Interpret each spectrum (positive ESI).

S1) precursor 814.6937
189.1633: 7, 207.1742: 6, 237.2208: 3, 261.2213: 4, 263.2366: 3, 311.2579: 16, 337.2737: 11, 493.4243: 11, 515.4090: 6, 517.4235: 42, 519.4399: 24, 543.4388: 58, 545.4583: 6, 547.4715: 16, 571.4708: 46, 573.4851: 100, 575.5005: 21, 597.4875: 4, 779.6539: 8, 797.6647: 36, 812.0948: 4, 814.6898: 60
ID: Level 3: TG 48:5 | C51H88O6 | [M+NH4]+. Retention 9.5 min.
Fragment ions: 814.6898 C51H92NO6+ precursor; 797.6647 C51H89O6+ (NH3 lost); 779.6539 C51H87O5+ (H2O + NH3 lost); 575.5005 C37H67O4+; 573.4851 C37H65O4+; 571.4708 C37H63O4+; 547.4715 C35H63O4+; 545.4583 C35H61O4+; 543.4388 C35H59O4+; 519.4399 C33H59O4+; 517.4235 C33H57O4+; 515.4090 C33H55O4+; 493.4243 C31H57O4+; 337.2737 C21H37O3+; 311.2579 C19H35O3+; 207.1742 C14H23O+; 189.1633 C14H21+

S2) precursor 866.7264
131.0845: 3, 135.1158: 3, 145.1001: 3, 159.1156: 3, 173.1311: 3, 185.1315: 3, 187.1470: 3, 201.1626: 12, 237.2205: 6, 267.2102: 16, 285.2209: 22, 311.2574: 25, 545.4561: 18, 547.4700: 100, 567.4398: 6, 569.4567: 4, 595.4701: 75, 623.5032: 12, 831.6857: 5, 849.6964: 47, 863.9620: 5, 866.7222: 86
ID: Level 3: TG 52:7 | C55H92O6 | [M+NH4]+. Retention 9.7 min.
Fragment ions: 866.7222 C55H96NO6+ precursor; 849.6964 C55H93O6+ (NH3 lost); 831.6857 C55H91O5+ (H2O + NH3 lost); 623.5032 C41H67O4+; 595.4701 C39H63O4+; 569.4567 C37H61O4+; 567.4398 C37H59O4+; 547.4700 C35H63O4+; 545.4561 C35H61O4+; 311.2574 C19H35O3+; 285.2209 C20H29O+; 267.2102 C20H27+; 237.2205 C16H29O+; 201.1626 C15H21+

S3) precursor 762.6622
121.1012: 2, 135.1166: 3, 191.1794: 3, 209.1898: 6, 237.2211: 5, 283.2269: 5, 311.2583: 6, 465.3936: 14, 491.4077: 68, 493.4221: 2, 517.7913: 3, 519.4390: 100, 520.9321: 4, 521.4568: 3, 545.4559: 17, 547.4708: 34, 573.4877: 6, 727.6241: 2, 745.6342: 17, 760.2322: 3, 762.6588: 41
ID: Lipid: TG 44:3 (C47H84O6, [M+NH4]+). Only the total of carbons and double bonds is known. Retention 9.3 min.
Fragment ions: 762.6588 C47H88NO6+ precursor; 745.6342 C47H85O6+ (NH3 lost); 573.4877 C37H65O4+; 547.4708 C35H63O4+; 545.4559 C35H61O4+; 519.4390 C33H59O4+; 491.4077 C31H55O4+; 465.3936 C29H53O4+; 311.2583 C19H35O3+; 283.2269 C17H31O3+; 237.2211 C16H29O+; 209.1898 C14H25O+

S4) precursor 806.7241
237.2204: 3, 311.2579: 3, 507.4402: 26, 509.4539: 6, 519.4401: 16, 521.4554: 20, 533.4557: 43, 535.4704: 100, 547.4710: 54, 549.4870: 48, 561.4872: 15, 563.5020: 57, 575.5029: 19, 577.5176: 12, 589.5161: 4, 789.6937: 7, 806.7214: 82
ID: [M+NH4]+ of TG 47:2, C50H92O6 (rule-based lipid annotation). Retention 10.0 min.
Fragment ions: 806.7214 C50H96NO6+ precursor; 789.6937 C50H93O6+ (NH3 lost); 577.5176 C37H69O4+; 575.5029 C37H67O4+; 563.5020 C36H67O4+; 561.4872 C36H65O4+; 549.4870 C35H65O4+; 547.4710 C35H63O4+; 535.4704 C34H63O4+; 533.4557 C34H61O4+; 521.4554 C33H61O4+; 519.4401 C33H59O4+; 509.4539 C32H61O4+; 507.4402 C32H59O4+

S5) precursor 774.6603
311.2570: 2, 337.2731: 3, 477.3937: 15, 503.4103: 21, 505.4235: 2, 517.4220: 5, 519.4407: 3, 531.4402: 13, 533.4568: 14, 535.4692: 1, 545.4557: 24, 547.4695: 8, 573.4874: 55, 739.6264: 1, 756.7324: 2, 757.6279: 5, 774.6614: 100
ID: Level 3: TG 45:4 | C48H84O6 | [M+NH4]+. Retention 9.3 min.
Fragment ions: 774.6614 C48H88NO6+ precursor; 757.6279 C48H85O6+ (NH3 lost); 573.4874 C37H65O4+; 547.4695 C35H63O4+; 545.4557 C35H61O4+; 533.4568 C34H61O4+; 531.4402 C34H59O4+; 519.4407 C33H59O4+; 517.4220 C33H57O4+; 505.4235 C32H57O4+; 503.4103 C32H55O4+; 477.3937 C30H53O4+; 337.2731 C21H37O3+

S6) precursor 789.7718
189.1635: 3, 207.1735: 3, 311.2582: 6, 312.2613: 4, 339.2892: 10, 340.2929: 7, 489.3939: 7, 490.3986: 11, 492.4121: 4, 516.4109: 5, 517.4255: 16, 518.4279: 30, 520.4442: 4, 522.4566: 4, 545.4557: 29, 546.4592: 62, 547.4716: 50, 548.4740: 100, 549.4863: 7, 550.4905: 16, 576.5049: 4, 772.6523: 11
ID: No confident match or formula. Retention 9.5 min.

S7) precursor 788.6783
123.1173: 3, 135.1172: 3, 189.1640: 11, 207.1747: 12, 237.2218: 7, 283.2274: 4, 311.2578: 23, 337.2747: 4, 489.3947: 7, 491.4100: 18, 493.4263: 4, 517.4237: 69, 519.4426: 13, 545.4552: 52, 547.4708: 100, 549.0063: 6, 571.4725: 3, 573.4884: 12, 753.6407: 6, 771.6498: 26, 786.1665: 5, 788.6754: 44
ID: Lipid: TG 46:4 (C49H86O6, [M+NH4]+). Retention 9.4 min.
Fragment ions: 788.6754 C49H90NO6+ precursor; 771.6498 C49H87O6+ (NH3 lost); 753.6407 C49H85O5+ (H2O + NH3 lost); 573.4884 C37H65O4+; 547.4708 C35H63O4+; 545.4552 C35H61O4+; 519.4426 C33H59O4+; 517.4237 C33H57O4+; 491.4100 C31H55O4+; 489.3947 C31H53O4+; 311.2578 C19H35O3+; 237.2218 C16H29O+; 207.1747 C14H23O+; 189.1640 C14H21+

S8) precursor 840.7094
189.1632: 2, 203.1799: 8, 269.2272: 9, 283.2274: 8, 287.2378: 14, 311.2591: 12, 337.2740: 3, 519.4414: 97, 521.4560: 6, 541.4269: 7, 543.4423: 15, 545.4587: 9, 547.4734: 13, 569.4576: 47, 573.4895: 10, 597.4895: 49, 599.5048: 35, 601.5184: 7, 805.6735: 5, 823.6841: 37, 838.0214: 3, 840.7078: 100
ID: Lipid: TG 50:6 (C53H90O6, [M+NH4]+). Retention 9.6 min.
Fragment ions: 840.7078 C53H94NO6+ precursor; 823.6841 C53H91O6+ (NH3 lost); 805.6735 C53H89O5+ (H2O + NH3 lost); 601.5184 C39H69O4+; 599.5048 C39H67O4+; 597.4895 C39H65O4+; 573.4895 C37H65O4+; 569.4576 C37H61O4+; 545.4587 C35H61O4+; 543.4423 C35H59O4+; 541.4269 C35H57O4+; 521.4560 C33H61O4+; 519.4414 C33H59O4+; 311.2591 C19H35O3+; 287.2378 C20H31O+; 283.2274 C17H31O3+; 269.2272 C20H29+; 203.1799 C15H23+

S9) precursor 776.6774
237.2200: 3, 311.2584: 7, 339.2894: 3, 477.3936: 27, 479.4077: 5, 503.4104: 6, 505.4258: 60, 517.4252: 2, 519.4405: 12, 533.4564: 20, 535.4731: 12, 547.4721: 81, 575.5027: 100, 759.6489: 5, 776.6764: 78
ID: Level 3: TG 45:3 | C48H86O6 | [M+NH4]+. Retention 9.5 min.
Fragment ions: 776.6764 C48H90NO6+ precursor; 759.6489 C48H87O6+ (NH3 lost); 575.5027 C37H67O4+; 547.4721 C35H63O4+; 535.4731 C34H63O4+; 533.4564 C34H61O4+; 519.4405 C33H59O4+; 505.4258 C32H57O4+; 503.4104 C32H55O4+; 479.4077 C30H55O4+; 477.3936 C30H53O4+; 311.2584 C19H35O3+

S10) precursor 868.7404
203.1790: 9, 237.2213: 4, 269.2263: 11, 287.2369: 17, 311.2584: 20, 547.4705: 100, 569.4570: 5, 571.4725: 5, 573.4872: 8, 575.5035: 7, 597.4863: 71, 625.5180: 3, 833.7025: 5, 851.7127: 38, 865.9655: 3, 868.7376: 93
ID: Level 3: TG 52:6 | C55H94O6 | [M+NH4]+. Retention 9.8 min.
Fragment ions: 868.7376 C55H98NO6+ precursor; 851.7127 C55H95O6+ (NH3 lost); 833.7025 C55H93O5+ (H2O + NH3 lost); 597.4863 C39H65O4+; 575.5035 C37H67O4+; 573.4872 C37H65O4+; 571.4725 C37H63O4+; 569.4570 C37H61O4+; 547.4705 C35H63O4+; 311.2584 C19H35O3+; 287.2369 C20H31O+; 269.2263 C20H29+; 237.2213 C16H29O+; 203.1790 C15H23+

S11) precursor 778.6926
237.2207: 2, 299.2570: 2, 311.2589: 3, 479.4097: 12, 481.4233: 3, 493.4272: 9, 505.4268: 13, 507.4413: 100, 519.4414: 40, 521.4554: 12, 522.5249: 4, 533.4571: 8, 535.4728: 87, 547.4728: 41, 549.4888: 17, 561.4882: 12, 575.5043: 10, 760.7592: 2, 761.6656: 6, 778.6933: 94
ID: triacylglycerol; TG 45:2; C48H88O6; [M+NH4]+. Retention 9.7 min.
Fragment ions: 778.6933 C48H92NO6+ precursor; 761.6656 C48H89O6+ (NH3 lost); 575.5043 C37H67O4+; 561.4882 C36H65O4+; 549.4888 C35H65O4+; 547.4728 C35H63O4+; 535.4728 C34H63O4+; 533.4571 C34H61O4+; 522.5249 C34H68NO2+; 521.4554 C33H61O4+; 519.4414 C33H59O4+; 507.4413 C32H59O4+; 505.4268 C32H57O4+; 493.4272 C31H57O4+; 479.4097 C30H55O4+

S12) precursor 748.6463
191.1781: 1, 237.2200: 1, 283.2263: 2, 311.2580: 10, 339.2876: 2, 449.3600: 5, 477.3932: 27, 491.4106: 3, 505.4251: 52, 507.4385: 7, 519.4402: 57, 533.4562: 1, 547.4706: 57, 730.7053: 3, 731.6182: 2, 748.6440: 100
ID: Level 3: TG 43:3 | C46H82O6 | [M+NH4]+. Retention 9.3 min.
Fragment ions: 748.6440 C46H86NO6+ precursor; 547.4706 C35H63O4+; 519.4402 C33H59O4+; 507.4385 C32H59O4+; 505.4251 C32H57O4+; 491.4106 C31H55O4+; 477.3932 C30H53O4+; 449.3600 C28H49O4+; 339.2876 C21H39O3+; 311.2580 C19H35O3+

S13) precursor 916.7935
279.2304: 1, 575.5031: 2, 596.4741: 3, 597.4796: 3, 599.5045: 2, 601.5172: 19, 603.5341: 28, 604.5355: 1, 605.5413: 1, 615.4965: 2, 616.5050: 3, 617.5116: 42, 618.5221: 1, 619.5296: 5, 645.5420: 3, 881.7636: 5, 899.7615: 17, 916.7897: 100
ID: Ion C57H106NO7+, likely [M+NH4]+ of C57H102O7; structure open. Retention 9.5 min.
Fragment ions: 916.7897 C57H106NO7+ precursor; 899.7615 C57H103O7+ (NH3 lost); 881.7636 C57H101O6+ (H2O + NH3 lost); 645.5420 C41H73O5+; 619.5296 C39H71O5+; 617.5116 C39H69O5+; 615.4965 C39H67O5+; 603.5341 C39H71O4+; 601.5172 C39H69O4+; 599.5045 C39H67O4+; 575.5031 C37H67O4+

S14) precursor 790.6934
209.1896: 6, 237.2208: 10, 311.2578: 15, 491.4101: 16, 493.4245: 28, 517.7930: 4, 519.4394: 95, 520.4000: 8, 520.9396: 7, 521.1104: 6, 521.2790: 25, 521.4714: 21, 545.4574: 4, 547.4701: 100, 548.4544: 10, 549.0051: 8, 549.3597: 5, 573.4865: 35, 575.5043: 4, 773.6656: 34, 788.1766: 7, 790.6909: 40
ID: [M+NH4]+ of TG 46:3, C49H88O6 (rule-based lipid annotation). Retention 9.6 min.
Fragment ions: 790.6909 C49H92NO6+ precursor; 773.6656 C49H89O6+ (NH3 lost); 575.5043 C37H67O4+; 573.4865 C37H65O4+; 547.4701 C35H63O4+; 545.4574 C35H61O4+; 520.4000 C31H54NO5+; 519.4394 C33H59O4+; 493.4245 C31H57O4+; 491.4101 C31H55O4+; 311.2578 C19H35O3+; 237.2208 C16H29O+; 209.1896 C14H25O+

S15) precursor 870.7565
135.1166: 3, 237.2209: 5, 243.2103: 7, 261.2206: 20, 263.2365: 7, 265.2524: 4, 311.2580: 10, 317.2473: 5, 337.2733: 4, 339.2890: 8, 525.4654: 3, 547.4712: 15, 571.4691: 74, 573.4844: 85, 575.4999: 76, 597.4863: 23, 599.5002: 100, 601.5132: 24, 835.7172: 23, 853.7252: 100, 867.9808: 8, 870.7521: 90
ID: Lipid: TG 52:5 (C55H96O6, [M+NH4]+). Retention 10.0 min.
Fragment ions: 870.7521 C55H100NO6+ precursor; 853.7252 C55H97O6+ (NH3 lost); 835.7172 C55H95O5+ (H2O + NH3 lost); 599.5002 C39H67O4+; 597.4863 C39H65O4+; 575.4999 C37H67O4+; 573.4844 C37H65O4+; 571.4691 C37H63O4+; 547.4712 C35H63O4+; 339.2890 C21H39O3+; 337.2733 C21H37O3+; 317.2473 C21H33O2+; 311.2580 C19H35O3+; 263.2365 C18H31O+; 261.2206 C18H29O+; 243.2103 C18H27+; 237.2209 C16H29O+

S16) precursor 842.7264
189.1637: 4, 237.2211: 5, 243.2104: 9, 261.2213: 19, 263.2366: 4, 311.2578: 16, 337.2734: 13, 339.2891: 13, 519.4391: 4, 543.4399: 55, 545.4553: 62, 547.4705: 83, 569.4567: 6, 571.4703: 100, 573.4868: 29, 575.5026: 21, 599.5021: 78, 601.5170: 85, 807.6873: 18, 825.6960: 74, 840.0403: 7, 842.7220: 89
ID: [M+NH4]+ of TG 50:5, C53H92O6 (rule-based lipid annotation). Retention 9.8 min.
Fragment ions: 842.7220 C53H96NO6+ precursor; 825.6960 C53H93O6+ (NH3 lost); 807.6873 C53H91O5+ (H2O + NH3 lost); 601.5170 C39H69O4+; 599.5021 C39H67O4+; 575.5026 C37H67O4+; 573.4868 C37H65O4+; 571.4703 C37H63O4+; 569.4567 C37H61O4+; 547.4705 C35H63O4+; 545.4553 C35H61O4+; 543.4399 C35H59O4+; 519.4391 C33H59O4+; 339.2891 C21H39O3+; 337.2734 C21H37O3+; 311.2578 C19H35O3+; 263.2366 C18H31O+; 261.2213 C18H29O+; 243.2104 C18H27+; 237.2211 C16H29O+; 189.1637 C14H21+

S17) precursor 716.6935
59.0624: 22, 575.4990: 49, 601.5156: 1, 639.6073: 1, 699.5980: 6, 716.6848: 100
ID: Unknown. Retention 9.2 min.

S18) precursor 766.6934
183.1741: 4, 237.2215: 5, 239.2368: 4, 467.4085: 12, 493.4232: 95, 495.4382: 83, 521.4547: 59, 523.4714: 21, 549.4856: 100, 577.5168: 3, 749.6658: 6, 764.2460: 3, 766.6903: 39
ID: Level 3: TG 44:1 | C47H88O6 | [M+NH4]+. Retention 9.8 min.
Fragment ions: 766.6903 C47H92NO6+ precursor; 749.6658 C47H89O6+ (NH3 lost); 549.4856 C35H65O4+; 523.4714 C33H63O4+; 521.4547 C33H61O4+; 495.4382 C31H59O4+; 493.4232 C31H57O4+; 467.4085 C29H55O4+; 237.2215 C16H29O+; 183.1741 C12H23O+

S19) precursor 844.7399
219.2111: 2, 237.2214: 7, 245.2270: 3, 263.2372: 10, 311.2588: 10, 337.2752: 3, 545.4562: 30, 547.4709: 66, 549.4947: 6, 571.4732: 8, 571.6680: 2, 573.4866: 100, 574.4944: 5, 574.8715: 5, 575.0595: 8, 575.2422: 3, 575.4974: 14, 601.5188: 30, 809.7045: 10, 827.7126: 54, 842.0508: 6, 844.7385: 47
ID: Lipid: TG 50:4 (C53H94O6, [M+NH4]+). Retention 9.9 min.
Fragment ions: 844.7385 C53H98NO6+ precursor; 827.7126 C53H95O6+ (NH3 lost); 809.7045 C53H93O5+ (H2O + NH3 lost); 601.5188 C39H69O4+; 573.4866 C37H65O4+; 571.4732 C37H63O4+; 547.4709 C35H63O4+; 545.4562 C35H61O4+; 311.2588 C19H35O3+; 263.2372 C18H31O+; 237.2214 C16H29O+

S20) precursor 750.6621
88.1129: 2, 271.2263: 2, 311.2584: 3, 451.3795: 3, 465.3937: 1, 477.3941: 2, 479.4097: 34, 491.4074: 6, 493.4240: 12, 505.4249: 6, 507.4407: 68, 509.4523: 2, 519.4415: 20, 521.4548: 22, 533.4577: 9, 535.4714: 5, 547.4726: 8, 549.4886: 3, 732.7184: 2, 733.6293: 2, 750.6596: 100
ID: triacylglycerol; TG 43:2; C46H84O6; [M+NH4]+. Retention 9.4 min.
Fragment ions: 750.6596 C46H88NO6+ precursor; 549.4886 C35H65O4+; 547.4726 C35H63O4+; 535.4714 C34H63O4+; 533.4577 C34H61O4+; 521.4548 C33H61O4+; 519.4415 C33H59O4+; 507.4407 C32H59O4+; 505.4249 C32H57O4+; 493.4240 C31H57O4+; 491.4074 C31H55O4+; 479.4097 C30H55O4+; 451.3795 C28H51O4+; 311.2584 C19H35O3+

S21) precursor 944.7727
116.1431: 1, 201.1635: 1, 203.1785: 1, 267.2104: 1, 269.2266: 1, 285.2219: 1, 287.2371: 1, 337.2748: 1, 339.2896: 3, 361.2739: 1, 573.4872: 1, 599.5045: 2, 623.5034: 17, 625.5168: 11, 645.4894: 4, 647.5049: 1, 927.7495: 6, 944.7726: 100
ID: Level 3: TG 58:10 | C61H98O6 | [M+NH4]+. Retention 9.9 min.
Fragment ions: 944.7726 C61H102NO6+ precursor; 647.5049 C43H67O4+; 645.4894 C43H65O4+; 625.5168 C41H69O4+; 623.5034 C41H67O4+; 599.5045 C39H67O4+; 339.2896 C21H39O3+; 337.2748 C21H37O3+; 287.2371 C20H31O+; 285.2219 C20H29O+; 269.2266 C20H29+; 203.1785 C15H23+; 201.1635 C15H21+

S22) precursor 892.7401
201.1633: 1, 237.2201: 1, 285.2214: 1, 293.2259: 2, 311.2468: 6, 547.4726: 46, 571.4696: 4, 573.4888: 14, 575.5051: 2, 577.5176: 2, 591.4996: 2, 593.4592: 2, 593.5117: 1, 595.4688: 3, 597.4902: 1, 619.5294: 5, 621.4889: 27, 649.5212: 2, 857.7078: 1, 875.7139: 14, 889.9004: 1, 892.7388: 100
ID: triacylglycerol; TG 54:8; C57H94O6; [M+NH4]+. Retention 9.8 min.
Fragment ions: 892.7388 C57H98NO6+ precursor; 875.7139 C57H95O6+ (NH3 lost); 621.4889 C41H65O4+; 619.5294 C39H71O5+; 595.4688 C39H63O4+; 593.4592 C39H61O4+; 577.5176 C37H69O4+; 573.4888 C37H65O4+; 571.4696 C37H63O4+; 547.4726 C35H63O4+; 293.2259 C22H29+

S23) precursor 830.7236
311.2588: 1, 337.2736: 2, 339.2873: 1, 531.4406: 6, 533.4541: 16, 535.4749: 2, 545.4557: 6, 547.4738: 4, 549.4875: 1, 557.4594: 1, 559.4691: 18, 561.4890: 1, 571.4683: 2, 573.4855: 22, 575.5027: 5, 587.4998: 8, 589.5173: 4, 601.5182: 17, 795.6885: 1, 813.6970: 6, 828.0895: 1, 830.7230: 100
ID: Lipid: TG 49:4 (C52H92O6, [M+NH4]+). Retention 9.8 min.
Fragment ions: 830.7230 C52H96NO6+ precursor; 813.6970 C52H93O6+ (NH3 lost); 795.6885 C52H91O5+ (H2O + NH3 lost); 601.5182 C39H69O4+; 589.5173 C38H69O4+; 587.4998 C38H67O4+; 575.5027 C37H67O4+; 573.4855 C37H65O4+; 571.4683 C37H63O4+; 561.4890 C36H65O4+; 559.4691 C36H63O4+; 549.4875 C35H65O4+; 547.4738 C35H63O4+; 545.4557 C35H61O4+; 533.4541 C34H61O4+; 531.4406 C34H59O4+; 339.2873 C21H39O3+; 337.2736 C21H37O3+; 311.2588 C19H35O3+

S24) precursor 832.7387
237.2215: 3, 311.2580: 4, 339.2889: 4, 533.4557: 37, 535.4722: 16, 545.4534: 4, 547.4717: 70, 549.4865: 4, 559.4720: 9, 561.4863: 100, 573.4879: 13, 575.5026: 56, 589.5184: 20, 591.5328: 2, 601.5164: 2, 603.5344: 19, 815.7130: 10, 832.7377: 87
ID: triacylglycerol; TG 49:3; C52H94O6; [M+NH4]+. Retention 10.0 min.
Fragment ions: 832.7377 C52H98NO6+ precursor; 815.7130 C52H95O6+ (NH3 lost); 603.5344 C39H71O4+; 589.5184 C38H69O4+; 575.5026 C37H67O4+; 573.4879 C37H65O4+; 561.4863 C36H65O4+; 559.4720 C36H63O4+; 547.4717 C35H63O4+; 545.4534 C35H61O4+; 535.4722 C34H63O4+; 533.4557 C34H61O4+; 311.2580 C19H35O3+

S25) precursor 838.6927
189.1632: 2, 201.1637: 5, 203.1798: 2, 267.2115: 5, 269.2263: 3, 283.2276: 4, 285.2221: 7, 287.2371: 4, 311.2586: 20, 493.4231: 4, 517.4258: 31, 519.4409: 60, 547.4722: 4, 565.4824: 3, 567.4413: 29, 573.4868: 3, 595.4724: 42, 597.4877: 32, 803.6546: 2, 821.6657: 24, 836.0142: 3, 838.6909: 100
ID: [M+NH4]+ of TG 50:7, C53H88O6 (rule-based lipid annotation). Retention 9.4 min.
Fragment ions: 838.6909 C53H92NO6+ precursor; 821.6657 C53H89O6+ (NH3 lost); 597.4877 C39H65O4+; 595.4724 C39H63O4+; 573.4868 C37H65O4+; 567.4413 C37H59O4+; 565.4824 C35H65O5+; 547.4722 C35H63O4+; 519.4409 C33H59O4+; 517.4258 C33H57O4+; 493.4231 C31H57O4+; 311.2586 C19H35O3+; 287.2371 C20H31O+; 285.2221 C20H29O+; 283.2276 C17H31O3+; 269.2263 C20H29+; 267.2115 C20H27+; 203.1798 C15H23+; 201.1637 C15H21+

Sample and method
Organism or sample type: Aedes albopictus
Run details: method: QTOF positive mode; treatment: short day photoperiod (8h light:16h dark), diapause; material: eggs; time: 11 days post-oviposition
Project: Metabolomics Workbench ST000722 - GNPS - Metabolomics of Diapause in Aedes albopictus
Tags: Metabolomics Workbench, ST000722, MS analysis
